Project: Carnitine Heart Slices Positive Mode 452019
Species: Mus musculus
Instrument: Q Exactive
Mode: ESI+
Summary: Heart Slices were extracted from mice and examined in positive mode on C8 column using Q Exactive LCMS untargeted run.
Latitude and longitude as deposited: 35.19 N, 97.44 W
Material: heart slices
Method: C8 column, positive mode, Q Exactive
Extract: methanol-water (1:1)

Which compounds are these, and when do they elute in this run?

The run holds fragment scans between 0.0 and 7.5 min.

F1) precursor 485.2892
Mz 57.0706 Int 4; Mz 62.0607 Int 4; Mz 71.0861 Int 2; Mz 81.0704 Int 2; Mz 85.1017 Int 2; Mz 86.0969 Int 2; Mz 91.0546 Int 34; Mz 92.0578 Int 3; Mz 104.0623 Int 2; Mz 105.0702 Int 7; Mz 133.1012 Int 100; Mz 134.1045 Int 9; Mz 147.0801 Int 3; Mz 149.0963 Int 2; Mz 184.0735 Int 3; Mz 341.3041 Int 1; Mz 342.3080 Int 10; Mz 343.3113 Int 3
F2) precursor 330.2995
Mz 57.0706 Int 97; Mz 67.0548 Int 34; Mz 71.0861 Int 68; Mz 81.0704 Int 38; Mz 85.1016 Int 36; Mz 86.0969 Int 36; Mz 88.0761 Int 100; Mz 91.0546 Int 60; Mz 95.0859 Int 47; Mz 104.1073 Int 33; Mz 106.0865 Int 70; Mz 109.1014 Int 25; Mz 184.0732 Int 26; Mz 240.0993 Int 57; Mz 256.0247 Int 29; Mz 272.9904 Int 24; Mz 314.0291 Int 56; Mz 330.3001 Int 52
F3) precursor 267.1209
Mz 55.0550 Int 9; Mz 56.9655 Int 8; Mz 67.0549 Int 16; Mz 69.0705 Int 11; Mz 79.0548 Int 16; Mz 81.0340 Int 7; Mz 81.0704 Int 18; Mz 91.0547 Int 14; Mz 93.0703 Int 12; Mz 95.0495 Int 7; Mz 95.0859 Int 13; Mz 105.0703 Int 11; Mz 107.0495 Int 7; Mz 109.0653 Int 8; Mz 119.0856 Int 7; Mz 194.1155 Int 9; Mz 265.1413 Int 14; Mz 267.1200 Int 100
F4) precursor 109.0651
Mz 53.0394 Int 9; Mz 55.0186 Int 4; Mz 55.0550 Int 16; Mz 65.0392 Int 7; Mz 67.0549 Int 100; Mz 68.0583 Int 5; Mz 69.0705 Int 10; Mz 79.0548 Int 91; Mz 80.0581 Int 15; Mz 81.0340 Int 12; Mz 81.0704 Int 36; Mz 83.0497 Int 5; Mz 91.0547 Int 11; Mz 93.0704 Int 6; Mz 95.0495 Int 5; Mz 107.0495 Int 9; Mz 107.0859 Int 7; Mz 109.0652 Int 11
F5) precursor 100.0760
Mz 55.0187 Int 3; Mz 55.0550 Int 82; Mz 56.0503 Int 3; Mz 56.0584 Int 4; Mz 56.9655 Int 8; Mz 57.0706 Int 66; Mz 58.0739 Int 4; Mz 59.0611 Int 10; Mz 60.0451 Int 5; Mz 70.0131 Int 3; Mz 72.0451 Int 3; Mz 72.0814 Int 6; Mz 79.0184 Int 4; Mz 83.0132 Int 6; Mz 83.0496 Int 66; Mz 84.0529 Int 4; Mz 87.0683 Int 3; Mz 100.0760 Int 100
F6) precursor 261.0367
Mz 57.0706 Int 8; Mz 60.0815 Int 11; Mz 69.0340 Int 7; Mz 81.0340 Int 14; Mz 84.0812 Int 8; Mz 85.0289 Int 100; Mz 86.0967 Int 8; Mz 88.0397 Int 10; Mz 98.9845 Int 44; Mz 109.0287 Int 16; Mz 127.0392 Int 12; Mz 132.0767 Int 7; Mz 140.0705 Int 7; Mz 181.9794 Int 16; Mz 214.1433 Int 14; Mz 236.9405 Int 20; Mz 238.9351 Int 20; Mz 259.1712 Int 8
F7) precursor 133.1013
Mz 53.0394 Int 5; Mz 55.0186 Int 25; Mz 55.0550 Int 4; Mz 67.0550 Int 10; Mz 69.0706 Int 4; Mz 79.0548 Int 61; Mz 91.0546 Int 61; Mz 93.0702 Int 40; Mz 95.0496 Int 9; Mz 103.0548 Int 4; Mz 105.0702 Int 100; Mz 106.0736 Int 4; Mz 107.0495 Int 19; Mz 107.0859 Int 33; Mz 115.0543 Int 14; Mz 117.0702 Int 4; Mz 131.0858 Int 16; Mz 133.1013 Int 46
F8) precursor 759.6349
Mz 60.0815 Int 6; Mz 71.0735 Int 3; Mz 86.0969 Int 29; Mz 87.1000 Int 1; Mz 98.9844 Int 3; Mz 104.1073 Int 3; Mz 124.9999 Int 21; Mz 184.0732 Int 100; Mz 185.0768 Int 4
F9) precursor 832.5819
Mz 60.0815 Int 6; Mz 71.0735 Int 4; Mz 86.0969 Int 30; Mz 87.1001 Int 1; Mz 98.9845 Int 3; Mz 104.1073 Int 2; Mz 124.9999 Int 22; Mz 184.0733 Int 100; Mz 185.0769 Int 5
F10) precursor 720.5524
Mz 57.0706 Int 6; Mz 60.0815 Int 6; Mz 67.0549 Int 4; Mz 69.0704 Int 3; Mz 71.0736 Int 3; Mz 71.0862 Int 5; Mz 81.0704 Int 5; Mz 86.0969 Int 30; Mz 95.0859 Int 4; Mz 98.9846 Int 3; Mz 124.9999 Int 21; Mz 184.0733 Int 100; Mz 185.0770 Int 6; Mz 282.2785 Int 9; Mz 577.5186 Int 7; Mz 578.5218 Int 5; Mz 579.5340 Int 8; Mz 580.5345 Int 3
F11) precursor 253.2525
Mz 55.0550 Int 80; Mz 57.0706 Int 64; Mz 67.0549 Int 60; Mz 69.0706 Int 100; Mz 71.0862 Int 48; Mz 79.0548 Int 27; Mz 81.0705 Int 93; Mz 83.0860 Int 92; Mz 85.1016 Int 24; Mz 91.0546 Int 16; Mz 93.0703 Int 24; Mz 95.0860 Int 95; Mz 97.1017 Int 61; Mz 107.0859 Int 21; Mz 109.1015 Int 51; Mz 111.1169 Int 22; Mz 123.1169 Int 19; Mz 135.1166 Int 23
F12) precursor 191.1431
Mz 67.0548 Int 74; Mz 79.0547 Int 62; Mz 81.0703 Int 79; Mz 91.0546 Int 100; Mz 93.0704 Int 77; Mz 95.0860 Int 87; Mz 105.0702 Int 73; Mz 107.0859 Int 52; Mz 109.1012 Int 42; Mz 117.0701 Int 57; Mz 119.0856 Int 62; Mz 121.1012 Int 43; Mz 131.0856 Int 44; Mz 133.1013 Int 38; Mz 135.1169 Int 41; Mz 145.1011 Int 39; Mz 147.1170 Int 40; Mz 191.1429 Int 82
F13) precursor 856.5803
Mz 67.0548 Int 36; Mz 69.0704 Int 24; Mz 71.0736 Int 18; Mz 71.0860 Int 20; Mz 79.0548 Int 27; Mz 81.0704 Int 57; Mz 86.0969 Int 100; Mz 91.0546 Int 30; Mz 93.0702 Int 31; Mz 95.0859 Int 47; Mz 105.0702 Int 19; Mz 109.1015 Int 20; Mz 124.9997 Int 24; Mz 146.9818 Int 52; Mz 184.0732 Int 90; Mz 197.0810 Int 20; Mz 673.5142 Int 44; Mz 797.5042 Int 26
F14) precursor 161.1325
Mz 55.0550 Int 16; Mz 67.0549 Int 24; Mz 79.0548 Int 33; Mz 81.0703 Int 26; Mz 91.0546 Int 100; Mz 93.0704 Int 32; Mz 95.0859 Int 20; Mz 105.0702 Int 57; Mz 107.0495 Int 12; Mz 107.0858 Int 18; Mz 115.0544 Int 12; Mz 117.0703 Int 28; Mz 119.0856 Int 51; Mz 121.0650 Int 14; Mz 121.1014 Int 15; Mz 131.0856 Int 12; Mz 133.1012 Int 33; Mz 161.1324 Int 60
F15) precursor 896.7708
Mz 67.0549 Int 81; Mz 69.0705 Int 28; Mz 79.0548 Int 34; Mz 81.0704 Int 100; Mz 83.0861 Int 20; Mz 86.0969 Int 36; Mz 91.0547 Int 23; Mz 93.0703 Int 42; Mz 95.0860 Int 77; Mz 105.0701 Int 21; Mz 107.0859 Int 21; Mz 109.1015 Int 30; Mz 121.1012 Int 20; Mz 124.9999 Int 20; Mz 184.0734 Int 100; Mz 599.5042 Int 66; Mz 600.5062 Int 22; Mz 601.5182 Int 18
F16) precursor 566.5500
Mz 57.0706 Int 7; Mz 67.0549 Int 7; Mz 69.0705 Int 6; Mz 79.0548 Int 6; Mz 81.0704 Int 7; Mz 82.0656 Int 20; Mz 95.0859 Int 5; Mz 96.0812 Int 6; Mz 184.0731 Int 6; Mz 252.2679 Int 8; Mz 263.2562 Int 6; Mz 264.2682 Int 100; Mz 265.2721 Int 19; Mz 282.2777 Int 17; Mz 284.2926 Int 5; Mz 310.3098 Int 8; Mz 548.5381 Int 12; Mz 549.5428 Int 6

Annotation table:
F1 (485.2892): [M+H]+ of C29H40O6; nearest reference CCCc1ccc(C2OC(C(O)CO)C3OC(c4ccc(CCC)cc4)OC(CCC)C3O2)cc1, or a close isomer. Retention time: 186 s.
Peak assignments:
- 149.0963: C10H13O+
- 147.0801: C10H11O+
- 133.1012: C10H13+
- 105.0702: C8H9+
- 91.0546: C7H7+
F2 (330.2995): Composition C19H40NO3+; not identified further. Retention time: 177 s.
Peak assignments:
- 330.3001: C19H40NO3+ precursor
- 109.1014: C8H13+
- 95.0859: C7H11+
- 91.0546: C7H7+
- 85.1016: C6H13+
- 81.0704: C6H9+
- 71.0861: C5H11+
- 67.0548: C5H7+
- 57.0706: C4H9+
F3 (267.1209): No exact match. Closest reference: 1,5,9-trihydroxy-5,7,7-trimethyl-4,5a,6,8,8a,9-hexahydro-1H-azuleno[5,6-c]furan-3-one, CC1(C)CC2C(O)C3=C(CC(C)(O)C2C1)C(=O)OC3O ([M+H]+ 283.1540), shifted by -16.0313 (-CH4). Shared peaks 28, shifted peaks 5. That gives C14H18O5 ([M+H]+). The scaffold is a hypothesis. Retention time: 143 s.
Peak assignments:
- 119.0856: C9H11+ (loss of C5H8O5)
- 109.0653: C7H9O+ (loss of C7H10O4)
- 107.0495: C7H7O+ (loss of C7H12O4)
- 105.0703: C8H9+ (loss of C6H10O5)
- 95.0859: C7H11+ (loss of C7H8O5)
- 95.0495: C6H7O+ (loss of C8H12O4)
- 93.0703: C7H9+ (loss of C7H10O5)
- 91.0547: C7H7+ (loss of C7H12O5)
- 81.0704: C6H9+ (loss of C8H10O5)
- 81.0340: C5H5O+ (loss of C9H14O4)
- 79.0548: C6H7+ (loss of C8H12O5)
- 69.0705: C5H9+ (loss of C9H10O5)
- 67.0549: C5H7+
- 55.0550: C4H7+
F4 (109.0651): Composition C7H9O+; not identified further. (p = 1.00). Retention time: 11 s.
Peak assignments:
- 109.0652: C7H9O+ precursor
- 95.0495: C6H7O+ (loss of CH2)
- 91.0547: C7H7+ (loss of H2O)
- 83.0497: C5H7O+ (loss of C2H2)
- 81.0704: C6H9+ (loss of CO)
- 81.0340: C5H5O+ (loss of C2H4)
- 79.0548: C6H7+ (loss of CH2O)
- 67.0549: C5H7+ (loss of C2H2O)
- 65.0392: C5H5+ (loss of C2H4O)
- 55.0550: C4H7+ (loss of C3H2O)
- 55.0186: C3H3O+ (loss of C4H6)
- 53.0394: C4H5+ (loss of C3H4O)
F5 (100.0760): Composition C5H10NO+; not identified further. Retention time: 166 s.
Peak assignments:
- 100.0760: C5H10NO+ precursor
- 83.0496: C5H7O+ (loss of NH3)
- 72.0814: C4H10N+ (loss of CO)
- 60.0451: C2H6NO+ (loss of C3H4)
- 57.0706: C4H9+ (loss of HNCO)
- 55.0550: C4H7+ (loss of CH3NO)
F6 (261.0367): Likely formula C6H13O9P ([M+H]+, ion C6H14O9P+). Retention time: 44 s.
Peak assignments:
- 127.0392: C6H7O3+ (loss of H7O6P)
- 109.0287: C6H5O2+ (loss of H9O7P)
- 98.9845: H4O4P+ (loss of C6H10O5)
- 85.0289: C4H5O2+ (loss of C2H9O7P)
- 81.0340: C5H5O+ (loss of CH9O8P)
- 69.0340: C4H5O+ (loss of C2H9O8P)
- 57.0706: C4H9+
F7 (133.1013): Composition C10H13+; not identified further. (p = 1.00). Retention time: 10 s.
Peak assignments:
- 133.1013: C10H13+ precursor
- 117.0702: C9H9+ (loss of CH4)
- 107.0859: C8H11+ (loss of C2H2)
- 105.0702: C8H9+ (loss of C2H4)
- 103.0548: C8H7+ (loss of C2H6)
- 93.0702: C7H9+ (loss of C3H4)
- 91.0546: C7H7+ (loss of C3H6)
- 79.0548: C6H7+ (loss of C4H6)
- 67.0550: C5H7+ (loss of C5H6)
- 53.0394: C4H5+ (loss of C6H8)
F8 (759.6349): Lipid: SM 38:1;O2 (C43H87N2O6P, [M+H]+). Only the total of carbons and double bonds is known. Retention time: 180 s.
Peak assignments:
- 184.0732: C5H15NO4P+
- 124.9999: C2H6O4P+
- 86.0969: C5H12N+
- 60.0815: C3H10N+
F9 (832.5819): Composition C46H84NNaO8P+; not identified further. Class: Glycerophospholipids. Another ion of the same compound would help confirm this. (p = 0.94). Retention time: 224 s.
Peak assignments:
- 86.0969: C5H12N+
- 60.0815: C3H10N+
F10 (720.5524): Composition C39H79NO8P+; not identified further. Class: Glycerophospholipids. Retention time: 251 s.
Peak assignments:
- 579.5340: C37H71O4+ (loss of C2H8NO4P)
- 577.5186: C37H69O4+ (loss of C2H10NO4P)
- 184.0733: C5H15NO4P+
- 124.9999: C2H6O4P+
- 95.0859: C7H11+
- 86.0969: C5H12N+
- 81.0704: C6H9+
- 71.0862: C5H11+
- 60.0815: C3H10N+
- 57.0706: C4H9+
F11 (253.2525): Composition C17H33O+; not identified further. Retention time: 11 s.
Peak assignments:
- 135.1166: C10H15+ (loss of C7H18O)
- 123.1169: C9H15+ (loss of C8H18O)
- 111.1169: C8H15+ (loss of C9H18O)
- 109.1015: C8H13+ (loss of C9H20O)
- 107.0859: C8H11+ (loss of C9H22O)
- 97.1017: C7H13+ (loss of C10H20O)
- 95.0860: C7H11+ (loss of C10H22O)
- 93.0703: C7H9+ (loss of C10H24O)
- 85.1016: C6H13+ (loss of C11H20O)
- 83.0860: C6H11+ (loss of C11H22O)
- 81.0705: C6H9+ (loss of C11H24O)
- 79.0548: C6H7+ (loss of C11H26O)
- 71.0862: C5H11+ (loss of C12H22O)
- 69.0706: C5H9+ (loss of C12H24O)
- 67.0549: C5H7+ (loss of C12H26O)
- 57.0706: C4H9+ (loss of C13H24O)
- 55.0550: C4H7+ (loss of C13H26O)
F12 (191.1431): Composition C13H19O+; not identified further. (p = 1.00). Retention time: 4 s.
Peak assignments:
- 191.1429: C13H19O+ precursor
- 147.1170: C11H15+ (loss of C2H4O)
- 145.1011: C11H13+ (loss of C2H6O)
- 135.1169: C10H15+ (loss of C3H4O)
- 133.1013: C10H13+ (loss of C3H6O)
- 131.0856: C10H11+ (loss of C3H8O)
- 121.1012: C9H13+ (loss of C4H6O)
- 119.0856: C9H11+ (loss of C4H8O)
- 117.0701: C9H9+ (loss of C4H10O)
- 109.1012: C8H13+ (loss of C5H6O)
- 107.0859: C8H11+ (loss of C5H8O)
- 105.0702: C8H9+ (loss of C5H10O)
- 95.0860: C7H11+ (loss of C6H8O)
- 93.0704: C7H9+ (loss of C6H10O)
- 91.0546: C7H7+ (loss of C6H12O)
- 81.0703: C6H9+ (loss of C7H10O)
- 79.0547: C6H7+ (loss of C7H12O)
- 67.0548: C5H7+ (loss of C8H12O)
F13 (856.5803): Lipid PC 40:6 (C48H84NO8P, [M+Na]+); chains and positions are not fixed. Another ion of the same compound would help confirm this. Retention time: 307 s.
Peak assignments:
- 197.0810: C10H13O4+
- 146.9818: C2H5NaO4P+
- 109.1015: C8H13+
- 105.0702: C8H9+
- 95.0859: C7H11+
- 93.0702: C7H9+
- 91.0546: C7H7+
- 86.0969: C5H12N+
- 81.0704: C6H9+
- 79.0548: C6H7+
- 71.0860: C5H11+
- 69.0704: C5H9+
- 67.0548: C5H7+
F14 (161.1325): Composition C12H17+; not identified further. (p = 0.99). Retention time: 4 s.
Peak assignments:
- 161.1324: C12H17+ precursor
- 133.1012: C10H13+ (loss of C2H4)
- 131.0856: C10H11+ (loss of C2H6)
- 121.1014: C9H13+ (loss of C3H4)
- 119.0856: C9H11+ (loss of C3H6)
- 117.0703: C9H9+ (loss of C3H8)
- 107.0858: C8H11+ (loss of C4H6)
- 105.0702: C8H9+ (loss of C4H8)
- 95.0859: C7H11+ (loss of C5H6)
- 93.0704: C7H9+ (loss of C5H8)
- 91.0546: C7H7+ (loss of C5H10)
- 81.0703: C6H9+ (loss of C6H8)
- 79.0548: C6H7+ (loss of C6H10)
- 67.0549: C5H7+ (loss of C7H10)
- 55.0550: C4H7+ (loss of C8H10)
F15 (896.7708): Formula only (level 4): ion C57H102NO6+; adduct uncertain. Retention time: 277 s.
Peak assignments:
- 601.5182: C39H69O4+
- 599.5042: C39H67O4+
- 184.0734: C9H12O4+•
- 121.1012: C9H13+
- 109.1015: C8H13+
- 107.0859: C8H11+
- 105.0701: C8H9+
- 95.0860: C7H11+
- 93.0703: C7H9+
- 91.0547: C7H7+
- 86.0969: C5H12N+
- 83.0861: C6H11+
- 81.0704: C6H9+
- 79.0548: C6H7+
- 69.0705: C5H9+
- 67.0549: C5H7+
F16 (566.5500): C36H71NO3, [M+H]+: Cer 18:1;O2/18:0 or an isomer (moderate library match). Retention time: 261 s.
Peak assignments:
- 264.2682: C18H34N+
- 95.0859: C7H11+
- 82.0656: C5H8N+
- 81.0704: C6H9+
- 67.0549: C5H7+
